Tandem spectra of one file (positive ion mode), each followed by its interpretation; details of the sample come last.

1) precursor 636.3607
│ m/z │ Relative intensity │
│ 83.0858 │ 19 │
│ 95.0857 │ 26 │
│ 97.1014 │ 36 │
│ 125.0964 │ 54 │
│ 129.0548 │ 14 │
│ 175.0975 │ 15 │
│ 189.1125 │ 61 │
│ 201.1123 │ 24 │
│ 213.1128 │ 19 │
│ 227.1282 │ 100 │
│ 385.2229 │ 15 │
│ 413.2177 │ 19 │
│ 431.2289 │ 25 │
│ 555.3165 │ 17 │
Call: Likely formula C30H50O13 ([M+NH4]+, ion C30H54NO13+). Eluted at 4.8 min.
Assigned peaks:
  555.3165 C29H47O10+ (CH7NO3 lost)
  431.2289 C21H35O9+
  413.2177 C21H33O8+
  385.2229 C20H33O7+
  227.1282 C12H19O4+
  213.1128 C11H17O4+
  201.1123 C10H17O4+
  189.1125 C9H17O4+
  175.0975 C8H15O4+
  129.0548 C6H9O3+
  125.0964 C8H13O+
  97.1014 C7H13+
  95.0857 C7H11+
  83.0858 C6H11+

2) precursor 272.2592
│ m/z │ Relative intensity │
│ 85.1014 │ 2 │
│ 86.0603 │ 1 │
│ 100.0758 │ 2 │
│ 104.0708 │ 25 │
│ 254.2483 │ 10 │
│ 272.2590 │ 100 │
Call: Likely formula C16H33NO2 ([M+H]+, ion C16H34NO2+). Eluted at 4.8 min.
Structure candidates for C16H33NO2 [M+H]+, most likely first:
  2-(Dodecyldimethylammonio)acetate, CCCCCCCCCCCC[N+](C)(C)CC(=O)[O-]: 0.45
  4-dodecyl-4-oxidomorpholin-4-ium, CCCCCCCCCCCC[N+]1([O-])CCOCC1: 0.06
  not listed: 0.49
Assigned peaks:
  272.2590 C16H34NO2+ precursor
  254.2483 C16H32NO+ (H2O lost)
  104.0708 C4H10NO2+
  100.0758 C5H10NO+
  85.1014 C6H13+

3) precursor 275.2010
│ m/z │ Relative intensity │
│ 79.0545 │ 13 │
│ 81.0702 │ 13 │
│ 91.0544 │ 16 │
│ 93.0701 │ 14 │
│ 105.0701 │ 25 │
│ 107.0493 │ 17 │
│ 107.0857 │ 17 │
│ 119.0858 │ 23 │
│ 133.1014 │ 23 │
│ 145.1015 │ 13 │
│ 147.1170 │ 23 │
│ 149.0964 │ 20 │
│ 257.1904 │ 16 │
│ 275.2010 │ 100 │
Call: Ion formula C18H27O2+; adduct and structure open. Likely class: Fatty Acyls. Eluted at 4.9 min.
Assigned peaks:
  275.2010 C18H27O2+ precursor
  257.1904 C18H25O+ (H2O lost)
  149.0964 C10H13O+
  147.1170 C11H15+
  145.1015 C11H13+
  133.1014 C10H13+
  119.0858 C9H11+
  107.0857 C8H11+
  107.0493 C7H7O+
  105.0701 C8H9+
  93.0701 C7H9+
  91.0544 C7H7+
  81.0702 C6H9+
  79.0545 C6H7+

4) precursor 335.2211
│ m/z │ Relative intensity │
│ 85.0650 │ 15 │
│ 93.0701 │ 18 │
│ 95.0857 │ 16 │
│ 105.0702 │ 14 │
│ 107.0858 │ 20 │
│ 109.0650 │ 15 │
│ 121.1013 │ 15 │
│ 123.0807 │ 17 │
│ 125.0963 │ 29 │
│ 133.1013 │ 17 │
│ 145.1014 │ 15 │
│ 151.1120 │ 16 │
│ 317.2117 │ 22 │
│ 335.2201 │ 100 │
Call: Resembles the [M+H-2H2O]+ spectrum of FA 18:2;O3 (m/z 293.2111); the precursor differs by +C2H2O. (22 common, 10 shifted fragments) Ion formula C20H31O4+. The link is tentative. Eluted at 4.9 min.
Assigned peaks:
  335.2201 C20H31O4+ precursor
  317.2117 C20H29O3+ (H2O lost)
  151.1120 C10H15O+
  145.1014 C11H13+
  133.1013 C10H13+
  125.0963 C8H13O+
  123.0807 C8H11O+
  121.1013 C9H13+
  109.0650 C7H9O+
  107.0858 C8H11+
  105.0702 C8H9+
  95.0857 C7H11+
  93.0701 C7H9+

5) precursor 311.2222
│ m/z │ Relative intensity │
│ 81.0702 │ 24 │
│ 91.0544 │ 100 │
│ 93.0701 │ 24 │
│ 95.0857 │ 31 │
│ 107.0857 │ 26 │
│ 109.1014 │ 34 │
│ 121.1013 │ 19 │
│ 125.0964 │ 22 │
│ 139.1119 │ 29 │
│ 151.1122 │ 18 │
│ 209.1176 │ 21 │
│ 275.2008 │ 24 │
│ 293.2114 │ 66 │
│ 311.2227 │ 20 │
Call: Ion formula C18H31O4+; adduct and structure open. Eluted at 4.9 min.
Assigned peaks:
  311.2227 C18H31O4+ precursor
  293.2114 C18H29O3+ (H2O lost)
  275.2008 C18H27O2+ (2 H2O lost)
  209.1176 C12H17O3+
  151.1122 C10H15O+
  139.1119 C9H15O+
  125.0964 C8H13O+
  121.1013 C9H13+
  109.1014 C8H13+
  107.0857 C8H11+
  95.0857 C7H11+
  93.0701 C7H9+
  91.0544 C7H7+
  81.0702 C6H9+

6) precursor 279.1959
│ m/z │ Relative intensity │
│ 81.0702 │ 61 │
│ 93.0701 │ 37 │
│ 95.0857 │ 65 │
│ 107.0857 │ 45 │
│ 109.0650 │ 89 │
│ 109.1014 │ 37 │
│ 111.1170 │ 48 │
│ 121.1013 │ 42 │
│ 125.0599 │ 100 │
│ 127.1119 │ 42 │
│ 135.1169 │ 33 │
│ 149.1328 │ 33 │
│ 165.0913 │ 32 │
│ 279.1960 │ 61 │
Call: Ion formula C17H27O3+; adduct and structure open. Eluted at 4.9 min.
Assigned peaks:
  279.1960 C17H27O3+ precursor
  165.0913 C10H13O2+
  149.1328 C11H17+
  135.1169 C10H15+
  127.1119 C8H15O+
  125.0599 C7H9O2+
  121.1013 C9H13+
  111.1170 C8H15+
  109.1014 C8H13+
  109.0650 C7H9O+
  107.0857 C8H11+
  95.0857 C7H11+
  93.0701 C7H9+
  81.0702 C6H9+

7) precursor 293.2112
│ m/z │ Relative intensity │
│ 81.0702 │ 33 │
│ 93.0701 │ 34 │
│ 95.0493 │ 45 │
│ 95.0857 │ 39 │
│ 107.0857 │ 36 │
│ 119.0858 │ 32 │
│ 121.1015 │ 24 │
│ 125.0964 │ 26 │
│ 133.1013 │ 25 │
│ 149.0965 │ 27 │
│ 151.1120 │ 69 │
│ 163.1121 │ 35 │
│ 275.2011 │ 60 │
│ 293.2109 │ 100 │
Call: Ion formula C18H29O3+; adduct and structure open. Eluted at 5.0 min.
Assigned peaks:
  293.2109 C18H29O3+ precursor
  275.2011 C18H27O2+ (H2O lost)
  163.1121 C11H15O+
  151.1120 C10H15O+
  149.0965 C10H13O+
  133.1013 C10H13+
  125.0964 C8H13O+
  121.1015 C9H13+
  119.0858 C9H11+
  107.0857 C8H11+
  95.0857 C7H11+
  95.0493 C6H7O+
  93.0701 C7H9+
  81.0702 C6H9+

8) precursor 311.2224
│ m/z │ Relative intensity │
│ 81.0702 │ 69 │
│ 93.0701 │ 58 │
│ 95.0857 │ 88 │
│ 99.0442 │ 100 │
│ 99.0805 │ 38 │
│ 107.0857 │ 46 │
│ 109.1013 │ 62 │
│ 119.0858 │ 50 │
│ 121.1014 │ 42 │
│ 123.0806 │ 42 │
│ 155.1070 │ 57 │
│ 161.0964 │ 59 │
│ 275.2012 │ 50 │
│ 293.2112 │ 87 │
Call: Ion formula C18H31O4+; adduct and structure open. Eluted at 5.0 min.
Assigned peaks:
  293.2112 C18H29O3+ (H2O lost)
  275.2012 C18H27O2+ (2 H2O lost)
  161.0964 C11H13O+
  155.1070 C9H15O2+
  123.0806 C8H11O+
  121.1014 C9H13+
  119.0858 C9H11+
  109.1013 C8H13+
  107.0857 C8H11+
  99.0805 C6H11O+
  99.0442 C5H7O2+
  95.0857 C7H11+
  93.0701 C7H9+
  81.0702 C6H9+

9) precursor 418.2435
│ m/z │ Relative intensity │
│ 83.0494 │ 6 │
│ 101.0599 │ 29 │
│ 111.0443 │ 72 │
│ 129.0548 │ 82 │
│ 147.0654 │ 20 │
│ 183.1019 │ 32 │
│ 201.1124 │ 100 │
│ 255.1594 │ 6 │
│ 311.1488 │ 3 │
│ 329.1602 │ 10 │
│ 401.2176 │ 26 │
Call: Level 3: C20H32O8 | [M+NH4]+ | (AA-BD)2 cylic or isomer | C1CCC(=O)OCCCCOC(=O)CCCCC(=O)OCCCCOC(=O)C1. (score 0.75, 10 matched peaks). Eluted at 5.0 min.
Assigned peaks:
  401.2176 C20H33O8+ (NH3 lost)
  255.1594 C14H23O4+
  201.1124 C10H17O4+
  183.1019 C10H15O3+
  147.0654 C6H11O4+
  129.0548 C6H9O3+
  111.0443 C6H7O2+
  101.0599 C5H9O2+
  83.0494 C5H7O+

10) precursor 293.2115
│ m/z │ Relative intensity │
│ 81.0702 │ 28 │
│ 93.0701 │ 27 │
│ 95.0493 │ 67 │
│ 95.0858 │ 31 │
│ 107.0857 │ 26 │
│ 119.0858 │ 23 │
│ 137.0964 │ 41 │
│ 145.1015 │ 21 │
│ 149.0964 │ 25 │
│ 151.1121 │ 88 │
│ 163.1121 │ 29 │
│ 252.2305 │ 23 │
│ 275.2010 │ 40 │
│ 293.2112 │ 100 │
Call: Ion formula C18H29O3+; adduct and structure open. Eluted at 5.1 min.
Assigned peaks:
  293.2112 C18H29O3+ precursor
  275.2010 C18H27O2+ (H2O lost)
  163.1121 C11H15O+
  151.1121 C10H15O+
  149.0964 C10H13O+
  145.1015 C11H13+
  137.0964 C9H13O+
  119.0858 C9H11+
  107.0857 C8H11+
  95.0858 C7H11+
  95.0493 C6H7O+
  93.0701 C7H9+
  81.0702 C6H9+

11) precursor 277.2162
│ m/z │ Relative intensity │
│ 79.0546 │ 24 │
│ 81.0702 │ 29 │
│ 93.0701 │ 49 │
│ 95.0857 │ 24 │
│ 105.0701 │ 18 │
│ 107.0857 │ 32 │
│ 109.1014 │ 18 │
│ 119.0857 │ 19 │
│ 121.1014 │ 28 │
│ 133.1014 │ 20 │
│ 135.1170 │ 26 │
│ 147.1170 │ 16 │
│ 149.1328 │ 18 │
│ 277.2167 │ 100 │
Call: Ion formula C18H29O2+; adduct and structure open. Eluted at 5.1 min.
Assigned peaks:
  277.2167 C18H29O2+ precursor
  149.1328 C11H17+
  147.1170 C11H15+
  135.1170 C10H15+
  133.1014 C10H13+
  121.1014 C9H13+
  119.0857 C9H11+
  109.1014 C8H13+
  107.0857 C8H11+
  105.0701 C8H9+
  95.0857 C7H11+
  93.0701 C7H9+
  81.0702 C6H9+
  79.0546 C6H7+

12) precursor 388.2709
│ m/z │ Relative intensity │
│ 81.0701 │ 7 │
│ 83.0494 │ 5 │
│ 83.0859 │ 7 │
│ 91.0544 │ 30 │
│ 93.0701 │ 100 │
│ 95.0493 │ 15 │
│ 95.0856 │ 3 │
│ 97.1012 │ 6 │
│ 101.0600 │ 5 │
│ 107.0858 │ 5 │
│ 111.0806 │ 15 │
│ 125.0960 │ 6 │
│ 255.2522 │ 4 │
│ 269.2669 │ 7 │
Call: Ion formula C20H38NO6+; adduct and structure open. Eluted at 5.1 min.
Assigned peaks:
  125.0960 C8H13O+
  111.0806 C7H11O+
  107.0858 C8H11+
  101.0600 C5H9O2+
  97.1012 C7H13+
  95.0493 C6H7O+
  93.0701 C7H9+
  91.0544 C7H7+
  83.0859 C6H11+
  83.0494 C5H7O+
  81.0701 C6H9+

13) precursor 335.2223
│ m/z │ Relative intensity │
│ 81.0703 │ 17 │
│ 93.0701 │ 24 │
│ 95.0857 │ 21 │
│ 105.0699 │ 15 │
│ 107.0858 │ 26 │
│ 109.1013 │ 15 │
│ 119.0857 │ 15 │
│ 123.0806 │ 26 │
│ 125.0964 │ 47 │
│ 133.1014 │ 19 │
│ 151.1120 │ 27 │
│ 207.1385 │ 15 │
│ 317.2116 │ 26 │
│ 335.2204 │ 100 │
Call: Ion formula C20H31O4+; adduct and structure open. Eluted at 5.1 min.
Assigned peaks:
  335.2204 C20H31O4+ precursor
  317.2116 C20H29O3+ (H2O lost)
  207.1385 C13H19O2+
  151.1120 C10H15O+
  133.1014 C10H13+
  125.0964 C8H13O+
  123.0806 C8H11O+
  119.0857 C9H11+
  109.1013 C8H13+
  107.0858 C8H11+
  105.0699 C8H9+
  95.0857 C7H11+
  93.0701 C7H9+
  81.0703 C6H9+

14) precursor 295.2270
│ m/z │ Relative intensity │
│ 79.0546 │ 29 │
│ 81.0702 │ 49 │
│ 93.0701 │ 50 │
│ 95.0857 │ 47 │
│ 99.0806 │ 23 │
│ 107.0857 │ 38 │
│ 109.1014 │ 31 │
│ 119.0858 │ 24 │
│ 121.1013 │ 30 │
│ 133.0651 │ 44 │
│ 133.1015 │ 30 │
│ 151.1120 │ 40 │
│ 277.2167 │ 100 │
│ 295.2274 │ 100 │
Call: Ion formula C18H31O3+; adduct and structure open. Eluted at 5.2 min.
Assigned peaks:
  295.2274 C18H31O3+ precursor
  277.2167 C18H29O2+ (H2O lost)
  151.1120 C10H15O+
  133.1015 C10H13+
  133.0651 C9H9O+
  121.1013 C9H13+
  119.0858 C9H11+
  109.1014 C8H13+
  107.0857 C8H11+
  99.0806 C6H11O+
  95.0857 C7H11+
  93.0701 C7H9+
  81.0702 C6H9+
  79.0546 C6H7+

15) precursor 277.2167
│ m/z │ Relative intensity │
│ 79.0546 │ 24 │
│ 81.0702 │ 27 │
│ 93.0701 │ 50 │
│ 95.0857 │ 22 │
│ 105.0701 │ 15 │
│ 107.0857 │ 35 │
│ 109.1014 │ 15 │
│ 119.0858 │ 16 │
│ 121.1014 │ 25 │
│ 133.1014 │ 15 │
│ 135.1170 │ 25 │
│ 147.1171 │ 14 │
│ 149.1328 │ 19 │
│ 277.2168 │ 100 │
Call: Ion formula C18H29O2+; adduct and structure open. Eluted at 5.2 min.
Assigned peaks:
  277.2168 C18H29O2+ precursor
  149.1328 C11H17+
  147.1171 C11H15+
  135.1170 C10H15+
  133.1014 C10H13+
  121.1014 C9H13+
  119.0858 C9H11+
  109.1014 C8H13+
  107.0857 C8H11+
  105.0701 C8H9+
  95.0857 C7H11+
  93.0701 C7H9+
  81.0702 C6H9+
  79.0546 C6H7+

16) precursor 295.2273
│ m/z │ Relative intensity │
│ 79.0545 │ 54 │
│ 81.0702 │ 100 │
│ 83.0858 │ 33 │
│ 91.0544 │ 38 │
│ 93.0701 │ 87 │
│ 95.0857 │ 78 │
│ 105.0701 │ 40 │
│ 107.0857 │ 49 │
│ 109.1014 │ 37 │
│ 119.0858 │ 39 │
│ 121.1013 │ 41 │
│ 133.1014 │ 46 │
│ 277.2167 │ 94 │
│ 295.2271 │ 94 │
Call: Ion formula C18H31O3+; adduct and structure open. Eluted at 5.3 min.
Assigned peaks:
  295.2271 C18H31O3+ precursor
  277.2167 C18H29O2+ (H2O lost)
  133.1014 C10H13+
  121.1013 C9H13+
  119.0858 C9H11+
  109.1014 C8H13+
  107.0857 C8H11+
  105.0701 C8H9+
  95.0857 C7H11+
  93.0701 C7H9+
  91.0544 C7H7+
  83.0858 C6H11+
  81.0702 C6H9+
  79.0545 C6H7+

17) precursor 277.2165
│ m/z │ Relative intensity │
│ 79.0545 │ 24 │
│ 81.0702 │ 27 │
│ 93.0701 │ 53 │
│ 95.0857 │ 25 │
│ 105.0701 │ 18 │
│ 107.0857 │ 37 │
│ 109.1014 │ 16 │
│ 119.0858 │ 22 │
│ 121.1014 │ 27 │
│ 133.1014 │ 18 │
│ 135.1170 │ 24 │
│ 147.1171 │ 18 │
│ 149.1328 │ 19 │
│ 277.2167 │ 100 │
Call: Ion formula C18H29O2+; adduct and structure open. Eluted at 5.3 min.
Assigned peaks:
  277.2167 C18H29O2+ precursor
  149.1328 C11H17+
  147.1171 C11H15+
  135.1170 C10H15+
  133.1014 C10H13+
  121.1014 C9H13+
  119.0858 C9H11+
  109.1014 C8H13+
  107.0857 C8H11+
  105.0701 C8H9+
  95.0857 C7H11+
  93.0701 C7H9+
  81.0702 C6H9+
  79.0545 C6H7+

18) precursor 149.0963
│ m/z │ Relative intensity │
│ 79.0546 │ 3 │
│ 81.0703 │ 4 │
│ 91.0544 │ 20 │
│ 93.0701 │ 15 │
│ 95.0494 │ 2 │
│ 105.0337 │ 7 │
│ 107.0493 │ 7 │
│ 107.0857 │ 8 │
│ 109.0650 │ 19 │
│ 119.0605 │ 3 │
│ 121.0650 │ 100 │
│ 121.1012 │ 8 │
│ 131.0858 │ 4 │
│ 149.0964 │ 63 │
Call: Ion formula C10H13O+; adduct and structure open. Eluted at 5.3 min.
Assigned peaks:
  149.0964 C10H13O+ precursor
  121.1012 C9H13+ (CO lost)
  121.0650 C8H9O+ (C2H4 lost)
  109.0650 C7H9O+ (C3H4 lost)
  107.0857 C8H11+ (C2H2O lost)
  107.0493 C7H7O+ (C3H6 lost)
  105.0337 C7H5O+ (C3H8 lost)
  93.0701 C7H9+ (C3H4O lost)
  91.0544 C7H7+ (C3H6O lost)
  81.0703 C6H9+ (C4H4O lost)

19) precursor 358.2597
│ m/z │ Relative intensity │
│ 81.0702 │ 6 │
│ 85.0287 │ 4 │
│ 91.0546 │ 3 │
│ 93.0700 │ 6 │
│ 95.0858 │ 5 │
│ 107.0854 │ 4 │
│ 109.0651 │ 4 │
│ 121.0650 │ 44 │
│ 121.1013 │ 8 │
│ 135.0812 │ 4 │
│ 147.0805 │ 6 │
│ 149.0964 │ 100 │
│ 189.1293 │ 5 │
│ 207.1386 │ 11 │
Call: Ion formula C19H36NO5+; adduct and structure open. Another ion of the same compound would help confirm this. Eluted at 5.4 min.
Assigned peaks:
  149.0964 C10H13O+
  147.0805 C10H11O+
  121.1013 C9H13+
  121.0650 C8H9O+
  95.0858 C7H11+
  93.0700 C7H9+
  85.0287 C4H5O2+
  81.0702 C6H9+

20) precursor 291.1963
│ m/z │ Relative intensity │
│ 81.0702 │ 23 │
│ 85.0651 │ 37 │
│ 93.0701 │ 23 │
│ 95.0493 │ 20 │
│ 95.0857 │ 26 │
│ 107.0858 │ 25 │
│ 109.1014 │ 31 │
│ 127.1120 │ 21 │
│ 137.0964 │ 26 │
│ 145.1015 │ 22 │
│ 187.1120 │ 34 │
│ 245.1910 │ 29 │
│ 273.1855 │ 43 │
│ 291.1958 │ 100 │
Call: Ion formula C18H27O3+; adduct and structure open. Eluted at 5.4 min.
Assigned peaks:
  291.1958 C18H27O3+ precursor
  273.1855 C18H25O2+ (H2O lost)
  245.1910 C17H25O+ (CH2O2 lost)
  187.1120 C13H15O+
  145.1015 C11H13+
  137.0964 C9H13O+
  127.1120 C8H15O+
  109.1014 C8H13+
  107.0858 C8H11+
  95.0857 C7H11+
  95.0493 C6H7O+
  93.0701 C7H9+
  85.0651 C5H9O+
  81.0702 C6H9+

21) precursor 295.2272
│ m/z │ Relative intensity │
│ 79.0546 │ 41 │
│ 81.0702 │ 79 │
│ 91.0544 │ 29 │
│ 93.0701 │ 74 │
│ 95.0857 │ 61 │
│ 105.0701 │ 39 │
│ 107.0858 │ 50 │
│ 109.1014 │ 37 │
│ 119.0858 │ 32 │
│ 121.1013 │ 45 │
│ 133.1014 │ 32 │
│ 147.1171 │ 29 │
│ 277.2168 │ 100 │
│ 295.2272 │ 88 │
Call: Ion formula C18H31O3+; adduct and structure open. Eluted at 5.4 min.
Assigned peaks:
  295.2272 C18H31O3+ precursor
  277.2168 C18H29O2+ (H2O lost)
  147.1171 C11H15+
  133.1014 C10H13+
  121.1013 C9H13+
  119.0858 C9H11+
  109.1014 C8H13+
  107.0858 C8H11+
  105.0701 C8H9+
  95.0857 C7H11+
  93.0701 C7H9+
  91.0544 C7H7+
  81.0702 C6H9+
  79.0546 C6H7+

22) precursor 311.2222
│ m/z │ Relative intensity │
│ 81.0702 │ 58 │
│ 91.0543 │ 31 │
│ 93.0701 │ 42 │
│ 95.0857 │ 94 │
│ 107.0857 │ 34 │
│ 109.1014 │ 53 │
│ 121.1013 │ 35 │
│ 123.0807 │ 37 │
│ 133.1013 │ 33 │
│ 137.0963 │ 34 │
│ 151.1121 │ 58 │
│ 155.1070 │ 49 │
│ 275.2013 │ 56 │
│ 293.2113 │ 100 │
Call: Ion formula C18H31O4+; adduct and structure open. Eluted at 5.4 min.
Assigned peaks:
  293.2113 C18H29O3+ (H2O lost)
  275.2013 C18H27O2+ (2 H2O lost)
  155.1070 C9H15O2+
  151.1121 C10H15O+
  137.0963 C9H13O+
  133.1013 C10H13+
  123.0807 C8H11O+
  121.1013 C9H13+
  109.1014 C8H13+
  107.0857 C8H11+
  95.0857 C7H11+
  93.0701 C7H9+
  91.0543 C7H7+
  81.0702 C6H9+

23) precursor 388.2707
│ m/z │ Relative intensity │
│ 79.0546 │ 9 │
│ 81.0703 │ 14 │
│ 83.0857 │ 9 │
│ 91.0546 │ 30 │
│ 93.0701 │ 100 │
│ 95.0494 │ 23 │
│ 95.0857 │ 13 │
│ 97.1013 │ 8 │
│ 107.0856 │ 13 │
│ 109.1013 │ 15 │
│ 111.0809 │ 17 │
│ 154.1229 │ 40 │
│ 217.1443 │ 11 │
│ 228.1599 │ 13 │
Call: Tentative composition C20H38NO6+. Eluted at 5.4 min.
Assigned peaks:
  228.1599 C12H22NO3+
  217.1443 C11H21O4+
  154.1229 C9H16NO+
  111.0809 C7H11O+
  109.1013 C8H13+
  107.0856 C8H11+
  97.1013 C7H13+
  95.0857 C7H11+
  95.0494 C6H7O+
  93.0701 C7H9+
  91.0546 C7H7+
  83.0857 C6H11+
  81.0703 C6H9+
  79.0546 C6H7+

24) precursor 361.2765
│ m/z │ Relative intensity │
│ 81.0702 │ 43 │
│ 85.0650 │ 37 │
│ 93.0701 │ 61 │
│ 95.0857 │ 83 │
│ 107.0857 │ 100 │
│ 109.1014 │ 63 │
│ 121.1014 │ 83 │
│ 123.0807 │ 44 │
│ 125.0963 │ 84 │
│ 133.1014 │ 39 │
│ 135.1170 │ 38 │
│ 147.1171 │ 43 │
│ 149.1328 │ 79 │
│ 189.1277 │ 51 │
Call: Ion formula C23H37O3+; adduct and structure open. Eluted at 5.4 min.
Assigned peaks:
  189.1277 C13H17O+
  149.1328 C11H17+
  147.1171 C11H15+
  135.1170 C10H15+
  133.1014 C10H13+
  125.0963 C8H13O+
  123.0807 C8H11O+
  121.1014 C9H13+
  109.1014 C8H13+
  107.0857 C8H11+
  95.0857 C7H11+
  93.0701 C7H9+
  85.0650 C5H9O+
  81.0702 C6H9+

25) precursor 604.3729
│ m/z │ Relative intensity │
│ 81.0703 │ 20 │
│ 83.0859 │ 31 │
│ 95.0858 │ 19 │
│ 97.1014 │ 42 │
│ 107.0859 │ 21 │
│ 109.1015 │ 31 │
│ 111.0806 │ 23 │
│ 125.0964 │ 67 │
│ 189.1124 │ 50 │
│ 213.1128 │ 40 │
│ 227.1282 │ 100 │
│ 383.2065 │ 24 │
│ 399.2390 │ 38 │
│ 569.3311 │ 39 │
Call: Likely formula C30H50O11 ([M+NH4]+, ion C30H54NO11+). Likely class: Glycerolipids. Eluted at 5.4 min.
Assigned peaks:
  569.3311 C30H49O10+ (H2O + NH3 lost)
  399.2390 C21H35O7+
  383.2065 C20H31O7+
  227.1282 C12H19O4+
  213.1128 C11H17O4+
  189.1124 C9H17O4+
  125.0964 C8H13O+
  111.0806 C7H11O+
  109.1015 C8H13+
  107.0859 C8H11+
  97.1014 C7H13+
  95.0858 C7H11+
  83.0859 C6H11+
  81.0703 C6H9+

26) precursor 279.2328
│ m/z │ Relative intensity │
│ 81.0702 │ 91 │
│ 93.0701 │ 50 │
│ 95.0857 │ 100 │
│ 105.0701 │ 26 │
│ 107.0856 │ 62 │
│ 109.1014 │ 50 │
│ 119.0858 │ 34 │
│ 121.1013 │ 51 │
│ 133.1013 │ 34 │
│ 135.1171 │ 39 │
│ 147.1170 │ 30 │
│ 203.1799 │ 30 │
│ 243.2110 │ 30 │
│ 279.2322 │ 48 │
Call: Ion formula C18H31O2+; adduct and structure open. Eluted at 5.5 min.
Assigned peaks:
  279.2322 C18H31O2+ precursor
  243.2110 C18H27+ (2 H2O lost)
  203.1799 C15H23+ (C3H8O2 lost)
  147.1170 C11H15+
  135.1171 C10H15+
  133.1013 C10H13+
  121.1013 C9H13+
  119.0858 C9H11+
  109.1014 C8H13+
  107.0856 C8H11+
  105.0701 C8H9+
  95.0857 C7H11+
  93.0701 C7H9+
  81.0702 C6H9+

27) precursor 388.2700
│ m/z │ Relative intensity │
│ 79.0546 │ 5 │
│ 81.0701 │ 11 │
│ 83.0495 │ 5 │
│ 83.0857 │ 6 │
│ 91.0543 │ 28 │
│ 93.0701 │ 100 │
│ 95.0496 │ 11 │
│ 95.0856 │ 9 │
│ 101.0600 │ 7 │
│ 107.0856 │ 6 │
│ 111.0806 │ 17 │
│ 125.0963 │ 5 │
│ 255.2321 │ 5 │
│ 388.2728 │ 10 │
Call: Ion formula C20H38NO6+; adduct and structure open. Eluted at 5.5 min.
Assigned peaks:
  388.2728 C20H38NO6+ precursor
  255.2321 C16H31O2+
  125.0963 C8H13O+
  111.0806 C7H11O+
  107.0856 C8H11+
  101.0600 C5H9O2+
  95.0856 C7H11+
  95.0496 C6H7O+
  93.0701 C7H9+
  91.0543 C7H7+
  83.0857 C6H11+
  83.0495 C5H7O+
  81.0701 C6H9+
  79.0546 C6H7+

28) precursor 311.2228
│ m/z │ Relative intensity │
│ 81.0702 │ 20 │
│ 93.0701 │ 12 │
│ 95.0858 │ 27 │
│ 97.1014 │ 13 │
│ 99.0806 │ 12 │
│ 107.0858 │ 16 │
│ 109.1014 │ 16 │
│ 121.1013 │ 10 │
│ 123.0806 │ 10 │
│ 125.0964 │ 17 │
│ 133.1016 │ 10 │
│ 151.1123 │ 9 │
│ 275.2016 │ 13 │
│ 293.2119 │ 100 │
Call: Ion formula C18H31O4+; adduct and structure open. Eluted at 5.5 min.
Assigned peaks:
  293.2119 C18H29O3+ (H2O lost)
  275.2016 C18H27O2+ (2 H2O lost)
  151.1123 C10H15O+
  133.1016 C10H13+
  125.0964 C8H13O+
  123.0806 C8H11O+
  121.1013 C9H13+
  109.1014 C8H13+
  107.0858 C8H11+
  99.0806 C6H11O+
  97.1014 C7H13+
  95.0858 C7H11+
  93.0701 C7H9+
  81.0702 C6H9+

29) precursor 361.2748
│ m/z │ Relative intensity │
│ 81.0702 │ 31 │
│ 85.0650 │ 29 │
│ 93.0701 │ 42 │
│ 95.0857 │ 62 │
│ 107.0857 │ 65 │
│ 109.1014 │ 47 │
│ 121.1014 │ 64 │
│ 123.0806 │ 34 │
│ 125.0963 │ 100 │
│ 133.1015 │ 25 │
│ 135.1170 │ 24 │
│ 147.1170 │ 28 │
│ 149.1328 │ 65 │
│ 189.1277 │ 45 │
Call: Ion formula C23H37O3+; adduct and structure open. Eluted at 5.5 min.
Assigned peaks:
  189.1277 C13H17O+
  149.1328 C11H17+
  147.1170 C11H15+
  135.1170 C10H15+
  133.1015 C10H13+
  125.0963 C8H13O+
  123.0806 C8H11O+
  121.1014 C9H13+
  109.1014 C8H13+
  107.0857 C8H11+
  95.0857 C7H11+
  93.0701 C7H9+
  85.0650 C5H9O+
  81.0702 C6H9+

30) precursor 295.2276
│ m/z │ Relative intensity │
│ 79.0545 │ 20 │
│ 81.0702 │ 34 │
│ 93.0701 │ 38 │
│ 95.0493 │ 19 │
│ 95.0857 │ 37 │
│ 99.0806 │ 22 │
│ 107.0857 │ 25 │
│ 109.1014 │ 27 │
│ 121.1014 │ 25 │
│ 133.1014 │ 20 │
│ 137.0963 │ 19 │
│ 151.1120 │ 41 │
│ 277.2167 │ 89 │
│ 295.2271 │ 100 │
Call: Likely formula C18H30O3 ([M+H]+, ion C18H31O3+). Eluted at 5.6 min.
Assigned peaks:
  295.2271 C18H31O3+ precursor
  277.2167 C18H29O2+ (H2O lost)
  151.1120 C10H15O+
  137.0963 C9H13O+
  133.1014 C10H13+
  121.1014 C9H13+
  109.1014 C8H13+
  107.0857 C8H11+
  99.0806 C6H11O+
  95.0857 C7H11+
  95.0493 C6H7O+
  93.0701 C7H9+
  81.0702 C6H9+
  79.0545 C6H7+

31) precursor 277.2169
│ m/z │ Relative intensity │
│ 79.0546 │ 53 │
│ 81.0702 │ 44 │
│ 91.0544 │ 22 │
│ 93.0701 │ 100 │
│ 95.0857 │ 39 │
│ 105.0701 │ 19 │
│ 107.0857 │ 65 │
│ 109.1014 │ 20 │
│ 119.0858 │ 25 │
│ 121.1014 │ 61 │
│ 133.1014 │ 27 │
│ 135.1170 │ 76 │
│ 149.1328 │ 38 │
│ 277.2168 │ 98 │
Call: Ion formula C18H29O2+; adduct and structure open. Eluted at 5.6 min.
Assigned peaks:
  277.2168 C18H29O2+ precursor
  149.1328 C11H17+
  135.1170 C10H15+
  133.1014 C10H13+
  121.1014 C9H13+
  119.0858 C9H11+
  109.1014 C8H13+
  107.0857 C8H11+
  105.0701 C8H9+
  95.0857 C7H11+
  93.0701 C7H9+
  91.0544 C7H7+
  81.0702 C6H9+
  79.0546 C6H7+

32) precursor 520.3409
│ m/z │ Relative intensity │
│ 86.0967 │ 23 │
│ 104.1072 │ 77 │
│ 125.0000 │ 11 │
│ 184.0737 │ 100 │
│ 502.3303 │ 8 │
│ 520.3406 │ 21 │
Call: Fragments are those of a lysophosphatidylcholine. Mass fits LPC 18:2, C26H50NO7P, as [M+H]+. Double-bond position and branching are not determined. Eluted at 5.6 min.
Assigned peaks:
  520.3406 C26H51NO7P+ precursor
  502.3303 C26H49NO6P+ (H2O lost)
  184.0737 C5H15NO4P+
  125.0000 C2H6O4P+
  104.1072 C5H14NO+
  86.0967 C5H12N+

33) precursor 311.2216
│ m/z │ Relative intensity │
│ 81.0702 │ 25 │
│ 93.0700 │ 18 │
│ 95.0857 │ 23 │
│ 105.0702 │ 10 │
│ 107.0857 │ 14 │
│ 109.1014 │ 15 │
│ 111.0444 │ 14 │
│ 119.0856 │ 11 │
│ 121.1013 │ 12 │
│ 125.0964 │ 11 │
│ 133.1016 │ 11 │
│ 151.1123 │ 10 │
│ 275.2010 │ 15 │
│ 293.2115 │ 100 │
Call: Ion formula C18H31O4+; adduct and structure open. Eluted at 5.6 min.
Assigned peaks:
  293.2115 C18H29O3+ (H2O lost)
  275.2010 C18H27O2+ (2 H2O lost)
  151.1123 C10H15O+
  133.1016 C10H13+
  125.0964 C8H13O+
  121.1013 C9H13+
  119.0856 C9H11+
  111.0444 C6H7O2+
  109.1014 C8H13+
  107.0857 C8H11+
  105.0702 C8H9+
  95.0857 C7H11+
  93.0700 C7H9+
  81.0702 C6H9+

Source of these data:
Source given for the study: Homo sapiens
Mass spectrometer: Q Exactive
Setting: house
Extract: ethanol
Material: surface swab
Dataset: Homechem LCMS data
Repository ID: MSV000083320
